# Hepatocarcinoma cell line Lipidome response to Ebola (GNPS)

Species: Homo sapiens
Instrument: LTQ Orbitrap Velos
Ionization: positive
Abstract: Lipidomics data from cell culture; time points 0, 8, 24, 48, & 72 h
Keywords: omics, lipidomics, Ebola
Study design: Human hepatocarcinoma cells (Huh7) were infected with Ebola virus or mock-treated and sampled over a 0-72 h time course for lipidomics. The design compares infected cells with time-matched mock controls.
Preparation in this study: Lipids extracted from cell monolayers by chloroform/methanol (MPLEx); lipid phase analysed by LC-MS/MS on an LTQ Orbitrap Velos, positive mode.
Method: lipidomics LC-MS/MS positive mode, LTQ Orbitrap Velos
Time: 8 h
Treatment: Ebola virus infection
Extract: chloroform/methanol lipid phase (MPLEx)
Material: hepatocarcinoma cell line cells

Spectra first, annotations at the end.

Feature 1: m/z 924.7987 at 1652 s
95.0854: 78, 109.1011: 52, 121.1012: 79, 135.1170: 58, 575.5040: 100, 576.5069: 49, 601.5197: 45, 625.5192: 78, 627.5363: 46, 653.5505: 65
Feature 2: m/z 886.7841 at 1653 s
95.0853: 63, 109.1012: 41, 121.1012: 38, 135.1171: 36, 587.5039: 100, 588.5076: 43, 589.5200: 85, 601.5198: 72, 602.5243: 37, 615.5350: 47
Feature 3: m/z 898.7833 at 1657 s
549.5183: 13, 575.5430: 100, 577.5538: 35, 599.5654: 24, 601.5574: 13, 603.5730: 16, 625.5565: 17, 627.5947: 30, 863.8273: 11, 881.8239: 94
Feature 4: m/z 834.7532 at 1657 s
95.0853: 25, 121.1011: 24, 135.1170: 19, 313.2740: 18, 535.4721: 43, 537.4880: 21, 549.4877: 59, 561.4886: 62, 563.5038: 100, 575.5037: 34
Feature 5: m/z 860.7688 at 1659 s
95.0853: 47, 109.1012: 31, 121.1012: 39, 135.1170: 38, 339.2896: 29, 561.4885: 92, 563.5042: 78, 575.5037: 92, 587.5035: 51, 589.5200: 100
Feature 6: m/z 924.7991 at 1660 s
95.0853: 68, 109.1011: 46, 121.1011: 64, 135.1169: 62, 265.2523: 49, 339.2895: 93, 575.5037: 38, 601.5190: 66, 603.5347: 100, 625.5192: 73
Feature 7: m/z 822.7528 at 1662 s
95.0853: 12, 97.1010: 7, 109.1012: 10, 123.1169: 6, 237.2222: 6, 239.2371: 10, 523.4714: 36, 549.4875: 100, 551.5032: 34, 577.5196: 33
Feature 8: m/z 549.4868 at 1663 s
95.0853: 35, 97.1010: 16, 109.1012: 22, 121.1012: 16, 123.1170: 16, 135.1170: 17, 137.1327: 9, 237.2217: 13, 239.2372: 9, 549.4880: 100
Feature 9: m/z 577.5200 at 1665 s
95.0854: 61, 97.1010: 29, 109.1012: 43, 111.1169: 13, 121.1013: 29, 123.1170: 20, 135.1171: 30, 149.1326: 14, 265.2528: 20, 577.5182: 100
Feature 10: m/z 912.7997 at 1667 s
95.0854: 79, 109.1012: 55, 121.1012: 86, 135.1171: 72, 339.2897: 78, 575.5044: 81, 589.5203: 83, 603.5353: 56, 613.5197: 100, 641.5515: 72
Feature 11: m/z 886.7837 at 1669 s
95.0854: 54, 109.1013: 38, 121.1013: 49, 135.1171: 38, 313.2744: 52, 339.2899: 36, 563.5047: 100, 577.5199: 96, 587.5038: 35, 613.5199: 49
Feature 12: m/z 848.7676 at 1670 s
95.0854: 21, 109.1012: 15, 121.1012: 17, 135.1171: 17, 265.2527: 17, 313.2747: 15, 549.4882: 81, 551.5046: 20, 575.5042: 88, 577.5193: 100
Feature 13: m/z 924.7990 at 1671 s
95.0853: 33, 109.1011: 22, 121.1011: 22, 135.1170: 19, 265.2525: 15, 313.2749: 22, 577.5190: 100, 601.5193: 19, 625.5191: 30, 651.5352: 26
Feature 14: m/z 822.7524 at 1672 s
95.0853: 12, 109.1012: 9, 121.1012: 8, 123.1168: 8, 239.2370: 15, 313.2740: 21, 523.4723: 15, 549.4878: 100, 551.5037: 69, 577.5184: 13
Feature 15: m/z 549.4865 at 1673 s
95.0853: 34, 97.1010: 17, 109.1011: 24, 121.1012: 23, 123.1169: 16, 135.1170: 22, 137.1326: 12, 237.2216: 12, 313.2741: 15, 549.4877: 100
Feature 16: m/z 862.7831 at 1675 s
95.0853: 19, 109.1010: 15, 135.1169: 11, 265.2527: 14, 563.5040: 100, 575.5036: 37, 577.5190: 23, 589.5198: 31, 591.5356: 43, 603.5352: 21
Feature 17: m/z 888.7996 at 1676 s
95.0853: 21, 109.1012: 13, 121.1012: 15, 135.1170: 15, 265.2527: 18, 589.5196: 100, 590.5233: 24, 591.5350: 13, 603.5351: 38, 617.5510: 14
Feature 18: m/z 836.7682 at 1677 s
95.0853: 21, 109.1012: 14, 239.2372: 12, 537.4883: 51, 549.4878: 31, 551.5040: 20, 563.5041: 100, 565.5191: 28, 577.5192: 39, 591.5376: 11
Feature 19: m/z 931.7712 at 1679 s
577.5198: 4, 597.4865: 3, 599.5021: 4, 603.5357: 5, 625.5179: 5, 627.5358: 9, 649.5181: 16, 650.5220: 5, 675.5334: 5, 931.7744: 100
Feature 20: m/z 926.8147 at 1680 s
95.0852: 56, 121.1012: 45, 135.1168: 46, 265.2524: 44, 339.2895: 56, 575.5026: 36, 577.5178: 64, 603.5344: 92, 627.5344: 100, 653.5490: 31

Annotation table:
1 (924.7987): Level 3: TG 56:6 | C59H102O6 | [M+NH4]+.
Peak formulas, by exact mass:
- 95.0854 C7H11+
- 109.1011 C8H13+
- 121.1012 C9H13+
- 135.1170 C10H15+
- 575.5040 C37H67O4+
- 601.5197 C39H69O4+
- 625.5192 C41H69O4+
- 627.5363 C41H71O4+
- 653.5505 C43H73O4+
2 (886.7841): triacylglycerol; TG 53:4; C56H100O6; [M+NH4]+.
Peak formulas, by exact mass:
- 95.0853 C7H11+
- 109.1012 C8H13+
- 121.1012 C9H13+
- 135.1171 C10H15+
- 587.5039 C38H67O4+
- 589.5200 C38H69O4+
- 601.5198 C39H69O4+
- 615.5350 C40H71O4+
3 (898.7833): Ion formula C57H104NO6+; adduct and structure open. Likely class: Glycerolipids.
Peak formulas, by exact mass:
- 575.5430 C41H69N+•
- 577.5538 C38H73O3+
- 599.5654 C40H73NO2+•
- 601.5574 C40H73O3+
- 603.5730 C40H75O3+
- 625.5565 C42H73O3+
4 (834.7532): triacylglycerol; TG 49:2; C52H96O6; [M+NH4]+.
Peak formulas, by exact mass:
- 95.0853 C7H11+
- 121.1011 C9H13+
- 135.1170 C10H15+
- 313.2740 C19H37O3+
- 535.4721 C34H63O4+
- 537.4880 C34H65O4+
- 549.4877 C35H65O4+
- 561.4886 C36H65O4+
- 563.5038 C36H67O4+
- 575.5037 C37H67O4+
5 (860.7688): triacylglycerol; TG 51:3; C54H98O6; [M+NH4]+.
Peak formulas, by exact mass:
- 95.0853 C7H11+
- 109.1012 C8H13+
- 121.1012 C9H13+
- 135.1170 C10H15+
- 339.2896 C21H39O3+
- 561.4885 C36H65O4+
- 563.5042 C36H67O4+
- 575.5037 C37H67O4+
- 587.5035 C38H67O4+
- 589.5200 C38H69O4+
6 (924.7991): Lipid: TG 56:6 (C59H102O6, [M+NH4]+).
Peak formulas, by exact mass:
- 95.0853 C7H11+
- 109.1011 C8H13+
- 121.1011 C9H13+
- 135.1169 C10H15+
- 265.2523 C18H33O+
- 339.2895 C21H39O3+
- 575.5037 C37H67O4+
- 601.5190 C39H69O4+
- 603.5347 C39H71O4+
- 625.5192 C41H69O4+
7 (822.7528): [M+NH4]+ of TG 48:1, C51H96O6 (rule-based lipid annotation).
Peak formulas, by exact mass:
- 95.0853 C7H11+
- 97.1010 C7H13+
- 109.1012 C8H13+
- 123.1169 C9H15+
- 237.2222 C16H29O+
- 239.2371 C16H31O+
- 523.4714 C33H63O4+
- 549.4875 C35H65O4+
- 551.5032 C35H67O4+
- 577.5196 C37H69O4+
8 (549.4868): Ion formula C35H65O4+; adduct and structure open. Likely class: Glycerolipids.
Peak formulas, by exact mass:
- 95.0853 C7H11+
- 97.1010 C7H13+
- 109.1012 C8H13+
- 121.1012 C9H13+
- 123.1170 C9H15+
- 135.1170 C10H15+
- 137.1327 C10H17+
- 237.2217 C16H29O+
- 239.2372 C16H31O+
- 549.4880 C35H65O4+ (precursor)
9 (577.5200): Ion formula C37H69O4+; adduct and structure open. Likely class: Glycerolipids. (p = 1.00).
Peak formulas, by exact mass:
- 95.0854 C7H11+
- 97.1010 C7H13+
- 109.1012 C8H13+
- 111.1169 C8H15+
- 121.1013 C9H13+
- 123.1170 C9H15+
- 135.1171 C10H15+
- 149.1326 C11H17+
- 265.2528 C18H33O+
- 577.5182 C37H69O4+ (precursor)
10 (912.7997): Lipid: TG 55:5 (C58H102O6, [M+NH4]+).
Peak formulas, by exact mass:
- 95.0854 C7H11+
- 109.1012 C8H13+
- 121.1012 C9H13+
- 135.1171 C10H15+
- 339.2897 C21H39O3+
- 575.5044 C37H67O4+
- 589.5203 C38H69O4+
- 603.5353 C39H71O4+
- 613.5197 C40H69O4+
- 641.5515 C42H73O4+
11 (886.7837): Level 3: TG 53:4 | C56H100O6 | [M+NH4]+. Sum composition; the individual chains are not resolved.
Peak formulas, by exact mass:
- 95.0854 C7H11+
- 109.1013 C8H13+
- 121.1013 C9H13+
- 135.1171 C10H15+
- 313.2744 C19H37O3+
- 339.2899 C21H39O3+
- 563.5047 C36H67O4+
- 577.5199 C37H69O4+
- 587.5038 C38H67O4+
- 613.5199 C40H69O4+
12 (848.7676): Level 3: TG 50:2 | C53H98O6 | [M+NH4]+. Sum composition; the individual chains are not resolved.
Peak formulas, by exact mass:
- 95.0854 C7H11+
- 109.1012 C8H13+
- 121.1012 C9H13+
- 135.1171 C10H15+
- 265.2527 C18H33O+
- 313.2747 C19H37O3+
- 549.4882 C35H65O4+
- 551.5046 C35H67O4+
- 575.5042 C37H67O4+
- 577.5193 C37H69O4+
13 (924.7990): triacylglycerol; TG 56:6; C59H102O6; [M+NH4]+.
Peak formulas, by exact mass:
- 95.0853 C7H11+
- 109.1011 C8H13+
- 121.1011 C9H13+
- 135.1170 C10H15+
- 265.2525 C18H33O+
- 313.2749 C19H37O3+
- 577.5190 C37H69O4+
- 601.5193 C39H69O4+
- 625.5191 C41H69O4+
- 651.5352 C43H71O4+
14 (822.7524): Level 3: TG 48:1 | C51H96O6 | [M+NH4]+.
Peak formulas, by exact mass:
- 95.0853 C7H11+
- 109.1012 C8H13+
- 121.1012 C9H13+
- 123.1168 C9H15+
- 239.2370 C16H31O+
- 313.2740 C19H37O3+
- 523.4723 C33H63O4+
- 549.4878 C35H65O4+
- 551.5037 C35H67O4+
- 577.5184 C37H69O4+
15 (549.4865): Ion formula C35H65O4+; adduct and structure open. Likely class: Glycerolipids.
Peak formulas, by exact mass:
- 95.0853 C7H11+
- 97.1010 C7H13+
- 109.1011 C8H13+
- 121.1012 C9H13+
- 123.1169 C9H15+
- 135.1170 C10H15+
- 137.1326 C10H17+
- 237.2216 C16H29O+
- 313.2741 C19H37O3+
- 549.4877 C35H65O4+ (precursor)
16 (862.7831): Level 3: TG 51:2 | C54H100O6 | [M+NH4]+.
Peak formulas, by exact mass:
- 95.0853 C7H11+
- 109.1010 C8H13+
- 135.1169 C10H15+
- 265.2527 C18H33O+
- 563.5040 C36H67O4+
- 575.5036 C37H67O4+
- 577.5190 C37H69O4+
- 589.5198 C38H69O4+
- 591.5356 C38H71O4+
- 603.5352 C39H71O4+
17 (888.7996): Level 3: TG 53:3 | C56H102O6 | [M+NH4]+.
Peak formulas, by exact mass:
- 95.0853 C7H11+
- 109.1012 C8H13+
- 121.1012 C9H13+
- 135.1170 C10H15+
- 265.2527 C18H33O+
- 589.5196 C38H69O4+
- 591.5350 C38H71O4+
- 603.5351 C39H71O4+
- 617.5510 C40H73O4+
18 (836.7682): Level 3: TG 49:1 | C52H98O6 | [M+NH4]+.
Peak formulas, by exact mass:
- 95.0853 C7H11+
- 109.1012 C8H13+
- 239.2372 C16H31O+
- 537.4883 C34H65O4+
- 549.4878 C35H65O4+
- 551.5040 C35H67O4+
- 563.5041 C36H67O4+
- 565.5191 C36H69O4+
- 577.5192 C37H69O4+
- 591.5376 C38H71O4+
19 (931.7712): C59H104NaO6+; most likely C59H104O6 as [M+Na]+. No structure assigned. Likely class: Glycerolipids.
Peak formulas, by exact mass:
- 577.5198 C37H69O4+
- 603.5357 C39H71O4+
- 627.5358 C41H71O4+
- 675.5334 C43H72NaO4+
- 931.7744 C59H104NaO6+ (precursor)
20 (926.8147): [M+NH4]+ of TG 56:5, C59H104O6 (rule-based lipid annotation).
Peak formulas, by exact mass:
- 95.0852 C7H11+
- 121.1012 C9H13+
- 135.1168 C10H15+
- 265.2524 C18H33O+
- 339.2895 C21H39O3+
- 575.5026 C37H67O4+
- 577.5178 C37H69O4+
- 603.5344 C39H71O4+
- 627.5344 C41H71O4+
- 653.5490 C43H73O4+
